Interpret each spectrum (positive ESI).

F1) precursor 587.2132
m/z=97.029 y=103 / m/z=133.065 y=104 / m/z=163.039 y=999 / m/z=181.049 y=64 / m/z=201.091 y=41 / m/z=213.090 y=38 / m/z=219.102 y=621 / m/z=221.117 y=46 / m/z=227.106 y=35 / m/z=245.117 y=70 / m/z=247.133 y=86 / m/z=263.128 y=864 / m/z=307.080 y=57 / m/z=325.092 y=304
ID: The ion is C30H35O12+. (p = 0.99). Eluted at 5.7 min.
Fragment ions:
  m/z 97.029 C5H5O2+
  m/z 133.065 C9H9O+
  m/z 163.039 C9H7O3+
  m/z 181.049 C9H9O4+
  m/z 201.091 C13H13O2+
  m/z 219.102 C13H15O3+
  m/z 221.117 C13H17O3+
  m/z 245.117 C15H17O3+
  m/z 247.133 C15H19O3+
  m/z 263.128 C15H19O4+
  m/z 325.092 C15H17O8+
Candidates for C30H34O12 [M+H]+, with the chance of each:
  C=C1CC(O)C2C(=C)C(=O)OC2C2C(=C)C(OC3OC(CO)C(OC(=O)C=Cc4ccc(O)c(O)c4)C(O)C3O)CC12 11%
  C=C1CC(O)C2C(=C)C(=O)OC2C2C(=C)C(OC3OC(CO)C(O)C(OC(=O)C=Cc4ccc(O)c(O)c4)C3O)CC12 9%
  something else 80%

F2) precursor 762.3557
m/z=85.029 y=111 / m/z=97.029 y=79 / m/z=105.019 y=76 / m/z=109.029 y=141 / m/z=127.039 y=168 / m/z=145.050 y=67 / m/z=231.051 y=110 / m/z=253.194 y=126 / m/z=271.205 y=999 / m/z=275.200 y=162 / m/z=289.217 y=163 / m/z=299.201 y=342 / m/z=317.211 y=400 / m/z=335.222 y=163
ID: Ion C35H56NO17+, likely [M+NH4]+ of C35H52O17; structure open. Class: Prenol lipids. (p = 0.91). Eluted at 5.5 min.
Fragment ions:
  m/z 85.029 C4H5O2+
  m/z 97.029 C5H5O2+
  m/z 105.019 C3H5O4+
  m/z 109.029 C6H5O2+
  m/z 127.039 C6H7O3+
  m/z 145.050 C6H9O4+
  m/z 271.205 C19H27O+
  m/z 275.200 C18H27O2+
  m/z 289.217 C19H29O2+
  m/z 299.201 C20H27O2+
  m/z 317.211 C20H29O3+
  m/z 335.222 C20H31O4+

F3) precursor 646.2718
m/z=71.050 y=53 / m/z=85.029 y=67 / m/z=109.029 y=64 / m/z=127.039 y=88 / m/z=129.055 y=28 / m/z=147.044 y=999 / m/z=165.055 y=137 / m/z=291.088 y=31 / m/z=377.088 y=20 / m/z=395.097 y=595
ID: Ion C29H44NO15+, likely [M+NH4]+ of C29H40O15; structure open. (p = 0.96). Eluted at 5.8 min.
Fragment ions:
  m/z 71.050 C4H7O+
  m/z 85.029 C4H5O2+
  m/z 109.029 C6H5O2+
  m/z 127.039 C6H7O3+
  m/z 147.044 C9H7O2+
  m/z 165.055 C9H9O3+
  m/z 395.097 C18H19O10+

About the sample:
Source: Acanthus mollis
Mass spectrometer: Orbitrap Fusion
Material: leaf
Setting: botanical garden, adult live plants
Dataset: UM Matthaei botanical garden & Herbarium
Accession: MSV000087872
